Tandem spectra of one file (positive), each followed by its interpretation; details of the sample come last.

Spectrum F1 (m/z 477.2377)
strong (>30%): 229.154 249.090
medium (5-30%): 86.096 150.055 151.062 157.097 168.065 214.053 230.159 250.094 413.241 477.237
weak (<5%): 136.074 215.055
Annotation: Likely formula C20H36N4O7S ([M+H]+, ion C20H37N4O7S+). (p = 0.90). Elutes at 1.4 min.
Structure candidates for C20H36N4O7S [M+H]+, most likely first: CCC(C)C(NC(=O)C1CCCN1C(=O)C(CCS(C)=O)NC(=O)C(N)C(C)O)C(=O)O (in silico): 8%; CC(C)CC(NC(=O)C1CCCN1C(=O)C(CCS(C)=O)NC(=O)C(N)C(C)O)C(=O)O (in silico): 3%; not listed: 89%
Fragment ions: 86.096 C5H12N+; 150.055 C8H8NO2+; 157.097 C7H13N2O2+; 168.065 C8H10NO3+; 214.053 C9H12NO3S+; 229.154 C11H21N2O3+; 477.237 precursor

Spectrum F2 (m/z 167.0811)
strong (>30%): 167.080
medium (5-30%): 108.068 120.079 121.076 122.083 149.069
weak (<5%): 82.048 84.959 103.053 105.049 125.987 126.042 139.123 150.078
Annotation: Likely formula C8H10N2O2 ([M+H]+, ion C8H11N2O2+). (p = 0.96). Elutes at 1.4 min.
Fragment ions: 108.068 C6H8N2+•; 121.076 C7H9N2+ loss of CH2O2; 122.083 C7H10N2+•; 149.069 C8H9N2O+ loss of H2O; 167.080 precursor

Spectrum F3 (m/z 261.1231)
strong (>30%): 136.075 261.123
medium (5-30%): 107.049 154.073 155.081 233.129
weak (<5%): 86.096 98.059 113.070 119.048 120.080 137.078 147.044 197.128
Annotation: C14H16N2O3, [M+H]+: cyclo(tyrosyl-prolyl) or an isomer (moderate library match). C1CC2C(O)=NC(Cc3ccc(O)cc3)C(=O)N2C1. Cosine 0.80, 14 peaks. Elutes at 1.4 min.
Fragment ions: 98.059 C5H8NO+; 107.049 C7H7O+; 113.070 C5H9N2O+; 119.048 C8H7O+; 136.075 C8H10NO+; 147.044 C9H7O2+; 154.073 C7H10N2O2+•; 155.081 C7H11N2O2+; 233.129 C13H17N2O2+ loss of CO; 261.123 precursor

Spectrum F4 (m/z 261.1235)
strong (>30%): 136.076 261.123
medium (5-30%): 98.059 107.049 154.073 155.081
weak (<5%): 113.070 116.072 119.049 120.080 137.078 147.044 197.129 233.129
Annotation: [M+H]+ of C14H16N2O3. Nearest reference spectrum cyclo(tyrosyl-prolyl), O=C1C(Cc2ccc(O)cc2)N=C(O)C2CCCN12; the fit is partial, so an isomer is as likely. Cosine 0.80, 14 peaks. Elutes at 1.5 min.
Fragment ions: 98.059 C5H8NO+; 107.049 C7H7O+; 113.070 C5H9N2O+; 119.049 C8H7O+; 136.076 C8H10NO+; 147.044 C9H7O2+; 154.073 C7H10N2O2+•; 155.081 C7H11N2O2+; 233.129 C13H17N2O2+ loss of CO; 261.123 precursor

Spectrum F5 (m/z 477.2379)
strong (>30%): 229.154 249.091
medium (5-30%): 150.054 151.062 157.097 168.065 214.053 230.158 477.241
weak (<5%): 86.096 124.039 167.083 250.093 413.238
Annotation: Likely formula C20H36N4O7S ([M+H]+, ion C20H37N4O7S+). Likely class: Polypeptides. (p = 0.90). Elutes at 1.5 min.
Structure candidates for C20H36N4O7S [M+H]+, most likely first: CCC(C)C(NC(=O)C1CCCN1C(=O)C(CCS(C)=O)NC(=O)C(N)C(C)O)C(=O)O (in silico): 8%; CC(C)CC(NC(=O)C1CCCN1C(=O)C(CCS(C)=O)NC(=O)C(N)C(C)O)C(=O)O (in silico): 3%; not listed: 89%
Fragment ions: 124.039 C6H6NO2+; 150.054 C8H8NO2+; 157.097 C7H13N2O2+; 168.065 C8H10NO3+; 214.053 C9H12NO3S+; 229.154 C11H21N2O3+; 413.238 C19H33N4O6+ loss of CH4OS; 477.241 precursor

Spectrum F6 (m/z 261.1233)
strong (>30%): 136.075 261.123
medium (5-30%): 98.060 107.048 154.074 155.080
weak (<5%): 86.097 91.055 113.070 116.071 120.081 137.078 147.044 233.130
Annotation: Level 3: C14H16N2O3 | [M+H]+ | cyclo(tyrosyl-prolyl) or isomer | O=C1C(Cc2ccc(O)cc2)N=C(O)C2CCCN12. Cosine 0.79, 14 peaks. Elutes at 1.5 min.
Fragment ions: 91.055 C7H7+; 98.060 C5H8NO+; 107.048 C7H7O+; 113.070 C5H9N2O+; 136.075 C8H10NO+; 147.044 C9H7O2+; 154.074 C7H10N2O2+•; 155.080 C7H11N2O2+; 261.123 precursor

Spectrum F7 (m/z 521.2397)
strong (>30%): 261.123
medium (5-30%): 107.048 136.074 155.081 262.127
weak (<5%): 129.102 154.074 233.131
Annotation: The ion is C28H33N4O6+. (p = 1.00). Elutes at 1.5 min.
Fragment ions: 107.048 C7H7O+; 136.074 C8H10NO+; 155.081 C7H11N2O2+; 261.123 C14H17N2O3+

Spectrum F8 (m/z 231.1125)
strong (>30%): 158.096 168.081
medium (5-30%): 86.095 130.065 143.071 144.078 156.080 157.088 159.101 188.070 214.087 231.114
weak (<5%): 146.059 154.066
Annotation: Level 3: C13H14N2O2 | [M+H]+ | Tetrahydroharman-3-carboxylic acid or isomer | CC1NC(C(=O)O)Cc2c1[nH]c1ccccc21. Elutes at 1.5 min.
Fragment ions: 130.065 C9H8N+; 143.071 C10H9N+•; 146.059 C9H8NO+ loss of C4H7NO; 154.066 C11H8N+ loss of C2H7NO2; 156.080 C11H10N+ loss of C2H5NO2; 158.096 C11H12N+ loss of C2H3NO2; 168.081 C12H10N+ loss of CH5NO2; 188.070 C11H10NO2+ loss of C2H5N; 214.087 C13H12NO2+ loss of NH3; 231.114 precursor

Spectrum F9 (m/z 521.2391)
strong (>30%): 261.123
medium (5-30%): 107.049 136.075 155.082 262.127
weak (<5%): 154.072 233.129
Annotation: The ion is C28H33N4O6+. (p = 1.00). Elutes at 1.5 min.
Fragment ions: 107.049 C7H7O+; 136.075 C8H10NO+; 155.082 C7H11N2O2+; 233.129 C13H17N2O2+; 261.123 C14H17N2O3+

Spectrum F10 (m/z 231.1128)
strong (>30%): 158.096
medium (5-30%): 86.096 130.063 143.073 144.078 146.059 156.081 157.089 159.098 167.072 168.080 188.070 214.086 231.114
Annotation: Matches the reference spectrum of Tetrahydroharman-3-carboxylic acid. Formula C13H14N2O2, ion [M+H]+, structure CC1NC(C(=O)O)Cc2c1[nH]c1ccccc21. Elutes at 1.6 min.
Fragment ions: 143.073 C10H9N+•; 146.059 C9H8NO+ loss of C4H7NO; 158.096 C11H12N+ loss of C2H3NO2; 167.072 C12H9N+•; 168.080 C12H10N+ loss of CH5NO2; 188.070 C11H10NO2+ loss of C2H5N; 214.086 C13H12NO2+ loss of NH3; 231.114 precursor

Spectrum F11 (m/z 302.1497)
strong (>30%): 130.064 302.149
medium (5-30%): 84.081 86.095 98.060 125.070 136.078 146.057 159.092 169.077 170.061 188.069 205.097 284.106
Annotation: Likely formula C16H19N3O3 ([M+H]+, ion C16H20N3O3+). (p = 0.93). Elutes at 1.6 min.
Structure candidates for C16H19N3O3 [M+H]+, most likely first: prolyltryptophan, O=C(O)C(Cc1c[nH]c2ccccc12)NC(=O)C1CCCN1: 43%; not listed: 57%
Fragment ions: 84.081 C5H10N+; 86.095 C5H12N+; 98.060 C5H8NO+; 125.070 C6H9N2O+; 130.064 C9H8N+; 188.069 C11H10NO2+; 205.097 C11H13N2O2+ loss of C5H7NO; 302.149 precursor

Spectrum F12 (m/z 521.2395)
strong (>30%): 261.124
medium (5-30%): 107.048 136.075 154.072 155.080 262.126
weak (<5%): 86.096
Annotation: The ion is C28H33N4O6+. Likely class: Carboxylic acids and derivatives. (p = 1.00). Elutes at 1.6 min.
Fragment ions: 107.048 C7H7O+; 136.075 C8H10NO+; 154.072 C4H12NO5+; 261.124 C14H17N2O3+

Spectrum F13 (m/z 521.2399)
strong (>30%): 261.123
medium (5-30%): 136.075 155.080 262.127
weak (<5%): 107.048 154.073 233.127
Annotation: The ion is C28H33N4O6+. (p = 1.00). Elutes at 1.6 min.
Fragment ions: 107.048 C7H7O+; 136.075 C8H10NO+; 155.080 C7H11N2O2+; 261.123 C14H17N2O3+

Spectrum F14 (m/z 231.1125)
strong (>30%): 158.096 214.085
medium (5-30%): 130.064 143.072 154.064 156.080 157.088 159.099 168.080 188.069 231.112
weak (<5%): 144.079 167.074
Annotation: Putatively Tetrahydroharman-3-carboxylic acid (C13H14N2O2, [M+H]+): CC1NC(C(=O)O)Cc2c1[nH]c1ccccc21. Elutes at 1.6 min.
Fragment ions: 130.064 C9H8N+ indolylmethyl (quinolinium); 143.072 C10H9N+•; 154.064 C11H8N+ loss of C2H7NO2; 156.080 C11H10N+ loss of C2H5NO2; 158.096 C11H12N+ loss of C2H3NO2; 168.080 C12H10N+ loss of CH5NO2; 188.069 C11H10NO2+ loss of C2H5N; 214.085 C13H12NO2+ loss of NH3; 231.112 precursor

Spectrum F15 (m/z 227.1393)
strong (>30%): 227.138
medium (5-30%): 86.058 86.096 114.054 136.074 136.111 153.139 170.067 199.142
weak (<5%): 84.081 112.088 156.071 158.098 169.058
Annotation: Likely formula C11H18N2O3 ([M+H]+, ion C11H19N2O3+). (p = 0.99). Elutes at 1.6 min.
Structure candidates for C11H18N2O3 [M+H]+, most likely first: cyclo(L-Leu-L-4-Hyp), CC(C)CC1NC(=O)C2CC(O)CN2C1=O: 16%; CCC(C)C1NC(=O)C2CC(O)CN2C1=O: 14%; CC(C)CC1NC(=O)C2C(O)CCN2C1=O: 4%; CCC(C)C1NC(=O)C2C(O)CCN2C1=O: 4%; CCC(C)C1NC(=O)C2CCC(O)N2C1=O: 3%; not listed: 59%
Fragment ions: 84.081 C5H10N+; 86.096 C5H12N+; 114.054 C5H8NO2+; 136.074 C8H10NO+ loss of C3H9NO2; 136.111 C9H14N+ loss of C2H5NO3; 153.139 C9H17N2+ loss of C2H2O3; 170.067 C7H10N2O3+•; 227.138 precursor

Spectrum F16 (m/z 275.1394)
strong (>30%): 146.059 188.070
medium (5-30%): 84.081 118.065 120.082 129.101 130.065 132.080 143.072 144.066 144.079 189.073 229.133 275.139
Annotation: Likely formula C15H18N2O3 ([M+H]+, ion C15H19N2O3+). (p = 0.93). Elutes at 1.6 min.
Structure candidates for C15H18N2O3 [M+H]+, most likely first: CC(=O)C(C)NC(Cc1c[nH]c2ccccc12)C(=O)O (in silico): 9%; 3-(1H-indol-3-yl)-2-(2-methylpropanamido)propanoic acid, CC(C)C(=O)NC(Cc1c[nH]c2ccccc12)C(=O)O: 8%; not listed: 83%
Fragment ions: 84.081 C5H10N+; 118.065 C8H8N+; 130.065 C9H8N+; 132.080 C9H10N+; 143.072 C10H9N+•; 144.066 C6H10NO3+; 146.059 C9H8NO+; 188.070 C11H10NO2+ loss of C4H9NO; 229.133 C14H17N2O+ loss of CH2O2; 275.139 precursor

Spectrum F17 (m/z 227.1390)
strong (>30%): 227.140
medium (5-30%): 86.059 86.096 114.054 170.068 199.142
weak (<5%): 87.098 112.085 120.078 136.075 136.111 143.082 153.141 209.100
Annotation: The ion is C11H19N2O3+. (p = 0.97). Elutes at 1.6 min.
Fragment ions: 86.059 C4H8NO+; 86.096 C5H12N+; 114.054 C5H8NO2+; 136.075 C8H10NO+ loss of C3H9NO2; 136.111 C9H14N+ loss of C2H5NO3; 143.082 C6H11N2O2+ loss of C5H8O; 170.068 C7H10N2O3+•; 199.142 C10H19N2O2+ loss of CO; 227.140 precursor

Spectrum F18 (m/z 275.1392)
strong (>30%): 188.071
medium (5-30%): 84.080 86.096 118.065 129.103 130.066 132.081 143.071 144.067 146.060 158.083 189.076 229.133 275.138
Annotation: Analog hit: a known compound | CC(C)C(NC(Cc1c[nH]c2ccccc12)C(=O)O)C(=O)O | [M+H]+ | delta -30.0106 | -CH2O. Formula C15H18N2O3, [M+H]+. Treat the relationship as a lead only. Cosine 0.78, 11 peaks. Elutes at 1.7 min.
Fragment ions: 118.065 C8H8N+; 132.081 C9H10N+; 144.067 C9H8N2+•; 146.060 C9H8NO+; 188.071 C11H10NO2+ loss of C4H9NO; 229.133 C14H17N2O+ loss of CH2O2; 275.138 precursor

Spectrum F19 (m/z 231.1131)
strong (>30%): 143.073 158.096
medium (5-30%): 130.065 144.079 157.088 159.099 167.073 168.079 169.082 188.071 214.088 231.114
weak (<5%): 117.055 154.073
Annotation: Formula C13H14N2O2, ion [M+H]+. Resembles Tetrahydroharman-3-carboxylic acid (CC1NC(C(=O)O)Cc2c1[nH]c1ccccc21) but not peak for peak; possibly an isomer. Elutes at 1.7 min.
Fragment ions: 130.065 C9H8N+; 143.073 C10H9N+•; 158.096 C11H12N+ loss of C2H3NO2; 168.079 C12H10N+ loss of CH5NO2; 188.071 C11H10NO2+ loss of C2H5N; 231.114 precursor

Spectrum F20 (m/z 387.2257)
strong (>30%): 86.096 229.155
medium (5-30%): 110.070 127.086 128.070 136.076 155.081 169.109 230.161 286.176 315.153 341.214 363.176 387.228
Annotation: Likely formula C17H30N4O6 ([M+H]+, ion C17H31N4O6+). Likely class: Polypeptides. (p = 0.91). Elutes at 1.7 min.
Structure candidates for C17H30N4O6 [M+H]+, most likely first: CCC(C)C(NC(=O)C1CCCN1C(=O)CNC(=O)C(N)C(C)O)C(=O)O (in silico): 8%; CC(C)CC(NC(=O)C1CCCN1C(=O)CNC(=O)C(N)C(C)O)C(=O)O (in silico): 4%; not listed: 88%
Fragment ions: 86.096 C5H12N+; 110.070 C5H8N3+; 127.086 C6H11N2O+; 128.070 C6H10NO2+; 136.076 C8H10NO+; 155.081 C7H11N2O2+; 169.109 C7H13N4O+; 229.155 C11H21N2O3+; 286.176 C13H24N3O4+; 315.153 C14H23N2O6+ loss of C3H8N2

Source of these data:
Species named by the depositors: Homo sapiens
MS platform: maXis
Material: culture supernatant
Extract: SPE, 100% methanol elution
Strain: Staphylococcus epidermidis SK135
Method: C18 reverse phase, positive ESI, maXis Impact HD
Medium: reinforced clostridial medium
Setting: aerobic
Data set: HMP cultures full set
Tags: bacteria, cultures, gut
